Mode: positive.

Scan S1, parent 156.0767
strong (>30%): 110.071 [C5H8N3+ loss of CH2O2]
medium (5-30%): 95.060 [C5H7N2+ loss of CH3NO2] 138.055 156.077 [precursor]
weak (<5%): 83.060 111.075 112.039 137.071
Which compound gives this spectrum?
The ion is C6H10N3O2+. Likely class: Carboxylic acids and derivatives. May be an in-source fragment. Estimated probability 1.00. Eluted at 0.3 min.

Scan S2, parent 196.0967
strong (>30%): 96.044 [C5H6NO+ loss of C5H8O2] 101.060 [C5H9O2+ loss of C5H5NO] 196.096 [precursor]
medium (5-30%): 55.055 [C4H7+ loss of C6H7NO3] 83.049 [C5H7O+ loss of C5H7NO2] 172.952
weak (<5%): 59.050 [C3H7O+ loss of C7H7NO2] 97.048 154.941
Identity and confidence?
The ion is C10H14NO3+. Estimated probability 0.99. Eluted at 0.3 min.
Candidates for C10H13NO3 [M+H]+, with the chance of each: 5-(4-oxo-1-pyridinyl)pentanoic acid, O=C(O)CCCCn1ccc(=O)cc1 7%; O=C([O-])CCCC[n+]1cccc(O)c1 (in silico) 3%; other 90%

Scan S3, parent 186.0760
strong (>30%): 98.060 [C5H8NO+ loss of C3H4O3] 126.055 [C6H8NO2+ loss of C2H4O2] 138.055 [C7H8NO2+ loss of CH4O2] 144.065 [C6H10NO3+ loss of C2H2O] 186.076 [precursor]
medium (5-30%): 60.045 [C2H6NO+ loss of C6H6O3] 70.065 [C4H8N+ loss of C4H4O4] 80.050 [C5H6N+ loss of C3H6O4] 84.045 [C4H6NO+ loss of C4H6O3] 84.081 [C5H10N+ loss of C3H2O4] 96.044 [C5H6NO+ loss of C3H6O3] 97.028 [C5H5O2+ loss of C3H7NO2] 108.045 [C6H6NO+ loss of C2H6O3] 114.066 114.092 [C6H12NO+ loss of C2O3] 122.061 [C7H8NO+ loss of CH2O2 + H2O] 127.039 [C6H7O3+ loss of C2H5NO] 140.071 [C7H10NO2+ loss of CH2O2] 140.082 140.106 158.093 168.066 [C8H10NO3+ loss of H2O] 168.078 168.102 172.952
weak (<5%): 68.050 [C4H6N+ loss of C4H6O4] 72.045 [C3H6NO+ loss of C5H6O3] 72.081 [C4H10N+ loss of C4H2O4] 86.060 [C4H8NO+ loss of C4H4O3] 94.065 [C6H8N+ loss of C2H4O4] 109.029 [C6H5O2+ loss of C2H7NO2] 116.071 126.092 127.031 150.055 [C8H8NO2+ loss of 2 H2O] 158.013
What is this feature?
The ion is C8H12NO4+. Estimated probability 1.00. Eluted at 0.3 min.

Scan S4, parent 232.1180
strong (>30%): 84.081 [C5H10N+ loss of C5H8O5] 168.102 [C9H14NO2+ loss of CH2O2 + H2O] 186.112 [C9H16NO3+ loss of CH2O2] 214.106 [C10H16NO4+ loss of H2O] 232.119 [precursor]
medium (5-30%): 55.055 [C4H7+ loss of C6H11NO5] 70.065 [C4H8N+ loss of C6H10O5] 72.081 [C4H10N+ loss of C6H8O5] 82.065 [C5H8N+ loss of C5H10O5] 83.049 [C5H7O+ loss of C5H11NO4] 86.097 [C5H12N+ loss of C5H6O5] 88.076 [C4H10NO+ loss of C6H8O4] 90.055 [C3H8NO2+ loss of C7H10O3] 100.076 [C5H10NO+ loss of C5H8O4] 101.060 [C5H9O2+ loss of C5H9NO3] 101.079 114.092 [C6H12NO+ loss of C4H6O4] 116.070 [C5H10NO2+ loss of C5H8O3] 128.071 [C6H10NO2+ loss of C4H8O3] 130.086 [C6H12NO2+ loss of C4H6O3] 131.058 150.091 [C9H12NO+ loss of CH6O4] 154.086 [C8H12NO2+ loss of C2H6O3] 172.097 [C8H14NO3+ loss of C2H4O2] 196.096 [C10H14NO3+ loss of 2 H2O] 204.123 [C9H18NO4+ loss of CO] 214.143
weak (<5%): 84.045 [C4H6NO+ loss of C6H12O4] 86.060 [C4H8NO+ loss of C6H10O4] 87.044 [C4H7O2+ loss of C6H11NO3] 97.028 [C5H5O2+ loss of C5H13NO3] 98.060 [C5H8NO+ loss of C5H10O4] 140.071 [C7H10NO2+ loss of C3H8O3] 178.086 [C10H12NO2+ loss of 3 H2O] 187.116 200.102
Identity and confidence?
The ion is C10H18NO5+. Likely class: Carboxylic acids and derivatives. Estimated probability 0.99. Eluted at 0.3 min.
Candidates, with the chance of each: CC(C)C(NCC(=O)C(O)C(O)CO)C(=O)O as [M+H-H2O]+ 8%; CC(C)C(C(=O)O)N1CC(O)CC1C(=O)O as [M+H]+ 5%; other 87%

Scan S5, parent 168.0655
strong (>30%): 96.044 [C5H6NO+ loss of C3H4O2] 138.055 [C7H8NO2+ loss of CH2O] 168.065 [precursor]
medium (5-30%): 95.060 98.060 [C5H8NO+ loss of C3H2O2] 121.028 [C7H5O2+ loss of CH5NO] 122.060 [C7H8NO+ loss of CH2O2] 124.039 [C6H6NO2+ loss of C2H4O] 126.055 [C6H8NO2+ loss of C2H2O] 130.982 141.041 144.997 150.055 [C8H8NO2+ loss of H2O] 154.025
weak (<5%): 58.066 70.065 [C4H8N+ loss of C4H2O3] 73.029 80.050 [C5H6N+ loss of C3H4O3] 81.033 [C5H5O+ loss of C3H5NO2] 84.081 [C5H10N+ loss of C3O3] 94.065 97.028 107.060 108.044 109.028 110.059 123.044 [C7H7O2+ loss of CH3NO] 123.091 125.071 126.021 126.030 140.070 [C7H10NO2+ loss of CO] 144.958 152.009 152.071 154.942
What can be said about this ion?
The ion is C8H10NO3+. Estimated probability 1.00. Eluted at 0.3 min.

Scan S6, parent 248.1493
strong (>30%): 85.028 [C4H5O2+ loss of C7H17NO3] 248.149 [precursor]
medium (5-30%): 60.081 [C3H10N+ loss of C8H12O5] 72.081 [C4H10N+ loss of C7H12O5] 81.034 [C5H5O+ loss of C6H17NO4] 84.081 [C5H10N+ loss of C6H12O5] 86.096 [C5H12N+ loss of C6H10O5] 87.044 [C4H7O2+ loss of C7H15NO3] 101.060 [C5H9O2+ loss of C6H13NO3] 103.039 [C4H7O3+ loss of C7H15NO2] 112.075 [C6H10NO+ loss of C5H12O4] 130.086 [C6H12NO2+ loss of C5H10O3] 150.055 [C8H8NO2+ loss of C3H14O3] 189.076 [C8H13O5+ loss of C3H9N] 230.137
weak (<5%): 70.065 98.060 [C5H8NO+ loss of C6H14O4]
Identity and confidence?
Level 3: CAR 4:0;O | C11H21NO5 | [M+H]+. Eluted at 0.3 min.

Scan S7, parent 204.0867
strong (>30%): 84.044 [C4H6NO+ loss of C4H8O4] 85.028 [C4H5O2+ loss of C4H9NO3] 126.055 [C6H8NO2+ loss of C2H6O3]
medium (5-30%): 60.045 [C2H6NO+ loss of C6H8O4] 60.081 [C3H10N+ loss of C5H4O5] 69.034 [C4H5O+ loss of C4H9NO4] 70.065 [C4H8N+ loss of C4H6O5] 72.081 [C4H10N+ loss of C4H4O5] 84.081 [C5H10N+ loss of C3H4O5] 87.044 [C4H7O2+ loss of C4H7NO3] 88.087 90.055 [C3H8NO2+ loss of C5H6O3] 96.044 [C5H6NO+ loss of C3H8O4] 97.028 [C5H5O2+ loss of C3H9NO3] 98.060 [C5H8NO+ loss of C3H6O4] 100.076 [C5H10NO+ loss of C3H4O4] 112.112 114.066 116.071 [C5H10NO2+ loss of C3H4O3] 118.086 [C5H12NO2+ loss of C3H2O3] 126.091 [C7H12NO+ loss of CH2O4] 129.138 130.086 [C6H12NO2+ loss of C2H2O3] 138.055 [C7H8NO2+ loss of CH6O3] 140.071 [C7H10NO2+ loss of CH2O2 + H2O] 140.107 144.065 [C6H10NO3+ loss of C2H4O2] 144.102 145.049 [C6H9O4+ loss of C2H5NO] 158.082 [C7H12NO3+ loss of CH2O2] 158.117 158.129 186.058 186.076 [C8H12NO4+ loss of H2O] 186.111 204.087 [precursor]
What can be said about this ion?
The ion is C8H14NO5+. Estimated probability 0.99. Eluted at 0.3 min.

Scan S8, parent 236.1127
strong (>30%): 55.055 [C4H7+ loss of C5H11NO6] 84.081 [C5H10N+ loss of C4H8O6] 101.060 [C5H9O2+ loss of C4H9NO4] 126.055 [C6H8NO2+ loss of C3H10O4] 144.065 [C6H10NO3+ loss of C3H8O3]
medium (5-30%): 51.975 60.045 [C2H6NO+ loss of C7H12O5] 70.066 [C4H8N+ loss of C5H10O6] 72.081 [C4H10N+ loss of C5H8O6] 83.049 [C5H7O+ loss of C4H11NO5] 84.045 [C4H6NO+ loss of C5H12O5] 84.960 96.044 [C5H6NO+ loss of C4H12O5] 97.028 [C5H5O2+ loss of C4H13NO4] 98.060 [C5H8NO+ loss of C4H10O5] 108.045 [C6H6NO+ loss of C3H12O5] 110.071 130.086 [C6H12NO2+ loss of C3H6O4] 133.151 138.055 [C7H8NO2+ loss of C2H10O4] 148.061 [C5H10NO4+ loss of C4H8O2] 186.077 [C8H12NO4+ loss of CH6O2] 190.098 190.144 198.093 200.127 218.103 [C9H16NO5+ loss of H2O] 218.140 227.010
Best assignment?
Ion C9H18NO6+, likely [M+H]+ of C9H17NO6; structure open. Estimated probability 0.96. Eluted at 0.4 min.
Candidates for C9H17NO6 [M+H]+, with the chance of each: CCC(=O)NC1C(O)OC(CO)C(O)C1O 18%; COC1C(O)C(CO)OC(O)C1NC(C)=O 10%; COC1C(CO)OC(O)C(NC(C)=O)C1O 4%; CCC(=O)NC(C=O)C(O)C(O)C(O)CO 3%; other 65%

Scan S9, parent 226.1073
strong (>30%): 101.060 [C5H9O2+ loss of C6H7NO2] 126.055 [C6H8NO2+ loss of C5H8O2] 226.107 [precursor]
medium (5-30%): 55.055 [C4H7+ loss of C7H9NO4] 70.065 [C4H8N+ loss of C7H8O4] 83.049 [C5H7O+ loss of C6H9NO3] 84.081 [C5H10N+ loss of C6H6O4] 85.065 [C5H9O+ loss of C6H7NO3] 96.044 [C5H6NO+ loss of C6H10O3] 108.044 [C6H6NO+ loss of C5H10O3] 110.071 156.077 180.101 182.080 [C9H12NO3+ loss of C2H4O] 208.096 [C11H14NO3+ loss of H2O]
weak (<5%): 81.034 82.065 84.044 [C4H6NO+ loss of C7H10O3] 85.028 94.065 95.060 97.028 [C5H5O2+ loss of C6H11NO2] 116.070 [C5H10NO2+ loss of C6H6O2] 122.059 130.086 140.034 157.060 164.070 172.951 180.065 [C9H10NO3+ loss of C2H6O] 181.096 202.973 208.061 209.092 209.128
What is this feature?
Ion C11H16NO4+, likely [M+H]+ of C11H15NO4; structure open. Estimated probability 0.83. Eluted at 0.4 min.

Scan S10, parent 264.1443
strong (>30%): 86.096 [C5H12N+ loss of C6H10O6] 166.072 200.128 [C10H18NO3+ loss of CH2O2 + H2O] 228.122 [C11H18NO4+ loss of 2 H2O] 246.133 [C11H20NO5+ loss of H2O] 264.147 [precursor]
medium (5-30%): 61.011 70.065 [C4H8N+ loss of C7H14O6] 81.034 [C5H5O+ loss of C6H17NO5] 84.044 [C4H6NO+ loss of C7H16O5] 84.081 [C5H10N+ loss of C6H12O6] 85.028 [C4H5O2+ loss of C7H17NO4] 87.044 [C4H7O2+ loss of C7H15NO4] 88.039 [C3H6NO2+ loss of C8H16O4] 95.060 96.044 [C5H6NO+ loss of C6H16O5] 98.096 [C6H12N+ loss of C5H10O6] 100.022 100.076 [C5H10NO+ loss of C6H12O5] 101.060 [C5H9O2+ loss of C6H13NO4] 104.053 108.044 [C6H6NO+ loss of C5H16O5] 112.075 [C6H10NO+ loss of C5H12O5] 122.072 130.087 [C6H12NO2+ loss of C5H10O4] 131.058 132.077 132.102 [C6H14NO2+ loss of C5H8O4] 133.031 144.101 [C7H14NO2+ loss of C4H8O4] 164.106 [C10H14NO+ loss of CH8O5] 182.118 [C10H16NO2+ loss of CH6O4] 200.076 218.085 218.138 [C10H20NO4+ loss of CH2O2] 246.080
Annotation?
Ion C11H22NO6+, likely [M+H]+ of C11H21NO6; structure open. Likely class: Carboxylic acids and derivatives. Estimated probability 0.95. Eluted at 0.4 min.

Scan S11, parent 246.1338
strong (>30%): 86.096 [C5H12N+ loss of C6H8O5] 200.128 [C10H18NO3+ loss of CH2O2] 228.123 [C11H18NO4+ loss of H2O] 246.133 [precursor]
medium (5-30%): 72.081 [C4H10N+ loss of C7H10O5] 84.081 [C5H10N+ loss of C6H10O5] 87.031 98.096 [C6H12N+ loss of C5H8O5] 100.075 [C5H10NO+ loss of C6H10O4] 101.060 [C5H9O2+ loss of C6H11NO3] 114.055 [C5H8NO2+ loss of C6H12O3] 130.086 [C6H12NO2+ loss of C5H8O3] 131.058 146.071 164.107 [C10H14NO+ loss of CH6O4] 182.117 [C10H16NO2+ loss of CH2O2 + H2O] 201.131 210.112 [C11H16NO3+ loss of 2 H2O] 218.139 [C10H20NO4+ loss of CO]
weak (<5%): 70.065 81.033 [C5H5O+ loss of C6H15NO4] 85.028 [C4H5O2+ loss of C7H15NO3] 88.039 [C3H6NO2+ loss of C8H14O3] 99.044 [C5H7O2+ loss of C6H13NO3] 108.044 [C6H6NO+ loss of C5H14O4] 112.076 [C6H10NO+ loss of C5H10O4] 115.039 126.055 [C6H8NO2+ loss of C5H12O3] 136.039 154.050 190.071 229.125
Annotation?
The ion is C11H20NO5+. Likely class: Carboxylic acids and derivatives. Estimated probability 1.00. Eluted at 0.4 min.

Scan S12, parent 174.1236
strong (>30%): 174.124 [precursor]
medium (5-30%): 57.045 [C2H5N2+ loss of C5H11NO2] 60.056 70.065 [C4H8N+ loss of C3H8N2O2] 71.061 [C3H7N2+ loss of C4H9NO2] 87.044 [C4H7O2+ loss of C3H9N3] 102.037 104.070 [C4H10NO2+ loss of C3H6N2] 116.070 [C5H10NO2+ loss of C2H6N2] 128.053 130.097 [C5H12N3O+ loss of C2H4O] 143.081 [C6H11N2O2+ loss of CH5N]
weak (<5%): 56.965 72.081 [C4H10N+ loss of C3H6N2O2] 82.065 84.044 84.081 [C5H10N+ loss of C2H6N2O2] 86.060 [C4H8NO+ loss of C3H8N2O] 88.087 [C3H10N3+ loss of C4H6O2] 97.076 100.076 [C5H10NO+ loss of C2H6N2O] 101.060 [C5H9O2+ loss of C2H7N3] 112.087 [C5H10N3+ loss of C2H6O2] 115.087 118.086 [C5H12NO2+ loss of C2H4N2] 125.071 [C6H9N2O+ loss of CH7NO] 128.070 [C6H10NO2+ loss of CH6N2] 128.107 130.088 156.065 156.102 158.092 [C6H12N3O2+ loss of CH4]
What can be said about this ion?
Ion C7H16N3O2+, likely [M+H]+ of C7H15N3O2; structure open. Likely class: Carboxylic acids and derivatives. Estimated probability 0.93. Eluted at 0.4 min.
Candidates for C7H15N3O2 [M+H]+, with the chance of each: CN=C(NC)NCCCC(=O)O (in silico) 21%; other 79%

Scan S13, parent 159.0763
strong (>30%): 70.065 [C4H8N+ loss of C2H3NO3] 113.071 [C5H9N2O+ loss of CH2O2]
medium (5-30%): 55.055 [C4H7+ loss of C2H4N2O3] 60.081 [C3H10N+ loss of C3HNO3] 86.060 [C4H8NO+ loss of C2H3NO2] 98.060 [C5H8NO+ loss of CH3NO2] 101.060 [C5H9O2+ loss of CH2N2O] 114.055 [C5H8NO2+ loss of CH3NO] 115.086 [C5H11N2O+ loss of CO2] 116.070 [C5H10NO2+ loss of HNCO] 132.081 142.087 159.076 [precursor]
weak (<5%): 72.937 84.081 [C5H10N+ loss of CHNO3] 99.055 [C4H7N2O+ loss of C2H4O2] 100.075 [C5H10NO+ loss of CHNO2] 113.963 114.128 115.054 142.122
Best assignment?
The ion is C6H11N2O3+. Likely class: Carboxylic acids and derivatives. Estimated probability 1.00. Eluted at 0.4 min.

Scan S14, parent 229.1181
strong (>30%): 229.118 [precursor]
medium (5-30%): 70.065 [C4H8N+ loss of C6H9NO4] 72.081 [C4H10N+ loss of C6H7NO4] 83.060 [C4H7N2+ loss of C6H10O4] 84.081 [C5H10N+ loss of C5H7NO4] 86.096 [C5H12N+ loss of C5H5NO4] 100.075 [C5H10NO+ loss of C5H7NO3] 114.066 116.070 [C5H10NO2+ loss of C5H7NO2] 142.086 [C7H12NO2+ loss of C3H5NO2] 182.117 183.111 193.097 [C10H13N2O2+ loss of 2 H2O] 211.107 [C10H15N2O3+ loss of H2O]
weak (<5%): 55.055 [C4H7+ loss of C6H10N2O4] 81.034 [C5H5O+ loss of C5H12N2O3] 82.065 [C5H8N+ loss of C5H9NO4] 84.045 [C4H6NO+ loss of C6H11NO3] 94.065 [C6H8N+ loss of C4H9NO4] 96.044 [C5H6NO+ loss of C5H11NO3] 98.096 [C6H12N+ loss of C4H5NO4] 99.044 [C5H7O2+ loss of C5H10N2O2] 101.060 [C5H9O2+ loss of C5H8N2O2] 102.055 [C4H8NO2+ loss of C6H9NO2] 108.044 [C6H6NO+ loss of C4H11NO3] 114.055 [C5H8NO2+ loss of C5H9NO2] 129.065 [C5H9N2O2+ loss of C5H8O2] 132.077 136.076 [C8H10NO+ loss of C2H7NO3] 139.086 [C7H11N2O+ loss of C3H6O3] 147.091 [C9H11N2+ loss of CH6O4] 151.086 [C8H11N2O+ loss of C2H6O3] 154.049 [C7H8NO3+ loss of C3H9NO] 154.086 [C8H12NO2+ loss of C2H5NO2] 175.086 [C10H11N2O+ loss of 3 H2O] 184.059
Annotation?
The ion is C10H17N2O4+. Estimated probability 0.99. Eluted at 0.4 min.

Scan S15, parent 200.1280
strong (>30%): 98.097 [C6H12N+ loss of C4H6O3] 200.127 [precursor]
medium (5-30%): 70.065 [C4H8N+ loss of C6H10O3] 72.081 [C4H10N+ loss of C6H8O3] 74.097 [C4H12N+ loss of C6H6O3] 84.081 [C5H10N+ loss of C5H8O3] 86.096 [C5H12N+ loss of C5H6O3] 100.076 [C5H10NO+ loss of C5H8O2] 126.055 [C6H8NO2+ loss of C4H10O] 128.107 [C7H14NO+ loss of C3H4O2] 144.065 [C6H10NO3+ loss of C4H8] 154.050 154.086 [C8H12NO2+ loss of C2H6O] 154.097 163.087 181.097 182.093 [C10H14O3+•]
weak (<5%): 55.055 [C4H7+ loss of C6H11NO3] 56.050 [C3H6N+ loss of C7H12O3] 58.066 [C3H8N+ loss of C7H10O3] 69.070 [C5H9+ loss of C5H9NO3] 84.044 [C4H6NO+ loss of C6H12O2] 85.028 [C4H5O2+ loss of C6H13NO] 86.060 [C4H8NO+ loss of C6H10O2] 110.060 [C6H8NO+ loss of C4H10O2] 110.071 112.075 [C6H10NO+ loss of C4H8O2] 114.066 126.092 [C7H12NO+ loss of C3H6O2] 136.087 138.054 [C7H8NO2+ loss of C3H10O] 139.086 140.072 151.086 155.119 182.117 [C10H16NO2+ loss of H2O]
Best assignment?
The ion is C10H18NO3+. Estimated probability 0.99. Eluted at 0.4 min.

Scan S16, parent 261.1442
strong (>30%): 86.096 [C5H12N+ loss of C6H9NO5]
medium (5-30%): 81.034 84.045 [C4H6NO+ loss of C7H15NO4] 84.081 [C5H10N+ loss of C6H11NO5] 85.028 [C4H5O2+ loss of C7H16N2O3] 101.060 114.066 129.102 [C6H13N2O+ loss of C5H8O4] 130.086 [C6H12NO2+ loss of C5H9NO3] 146.093 148.060 [C5H10NO4+ loss of C6H11NO] 214.144
weak (<5%): 55.055 60.081 70.065 [C4H8N+ loss of C7H13NO5] 72.081 [C4H10N+ loss of C7H11NO5] 100.076 [C5H10NO+ loss of C6H11NO4] 112.075 130.050 [C5H8NO3+ loss of C6H13NO2] 144.102 145.050 145.073 147.113 [C6H15N2O2+ loss of C5H6O3] 180.066 216.123 244.100
Which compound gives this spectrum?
[M+H]+ of C11H20N2O5. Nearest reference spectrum Leu-Glu, CC(C)CC(N)C(=O)NC(CCC(=O)O)C(=O)O; the fit is partial, so an isomer is as likely. Belongs to Organic acids and derivatives > Carboxylic acids and derivatives. Eluted at 0.4 min.

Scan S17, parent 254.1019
strong (>30%): 254.103 [precursor]
medium (5-30%): 55.055 [C4H7+ loss of C8H9NO5] 83.049 [C5H7O+ loss of C7H9NO4] 84.081 [C5H10N+ loss of C7H6O5] 87.044 [C4H7O2+ loss of C8H9NO3] 101.060 [C5H9O2+ loss of C7H7NO3] 118.065 [C8H8N+ loss of C4H8O5] 126.022 130.086 [C6H12NO2+ loss of C6H4O3] 136.076 [C8H10NO+ loss of C4H6O4] 137.045 140.082 153.066 154.050 [C7H8NO3+ loss of C5H8O2] 168.066 [C8H10NO3+ loss of C4H6O2] 178.086 [C10H12NO2+ loss of C2H4O3] 195.112 207.077 208.060 [C10H10NO4+ loss of C2H6O] 235.109 236.092 [C12H14NO4+ loss of H2O]
weak (<5%): 70.065 [C4H8N+ loss of C8H8O5] 84.045 [C4H6NO+ loss of C8H10O4] 114.066 120.081 [C8H10N+ loss of C4H6O5] 124.038 [C6H6NO2+ loss of C6H10O3] 134.060 [C8H8NO+ loss of C4H8O4] 140.070 [C7H10NO2+ loss of C5H6O3] 162.092 172.041 237.087 244.151
What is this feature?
Ion C12H16NO5+, likely [M+H]+ of C12H15NO5; structure open. Estimated probability 0.79. Eluted at 0.4 min.

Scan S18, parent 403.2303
strong (>30%): 72.081 [C4H10N+] 175.119 [C6H15N4O2+] 403.231 [precursor]
medium (5-30%): 60.056 70.065 [C4H8N+] 116.070 [C5H10NO2+] 142.098 [C6H12N3O+] 158.092 [C6H12N3O2+] 211.107 [C10H15N2O3+ loss of C6H16N4O3] 257.161 [C11H21N4O3+ loss of C5H10N2O3]
weak (<5%): 84.081 102.055 112.087 115.086
Annotation?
Ion C16H31N6O6+, likely [M+H]+ of C16H30N6O6; structure open. Likely class: Polypeptides. Estimated probability 0.99. Eluted at 0.4 min.

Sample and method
Sample origin: Rattus
Mass spectrometer: Q Exactive
Preparation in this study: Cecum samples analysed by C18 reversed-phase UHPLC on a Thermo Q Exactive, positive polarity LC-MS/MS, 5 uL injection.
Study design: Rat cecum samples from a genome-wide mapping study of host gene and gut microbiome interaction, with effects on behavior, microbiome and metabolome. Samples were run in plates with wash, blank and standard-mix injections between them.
Material: cecum
Method: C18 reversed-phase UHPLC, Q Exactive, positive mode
Project: SEED - Rat Cecum
Accession: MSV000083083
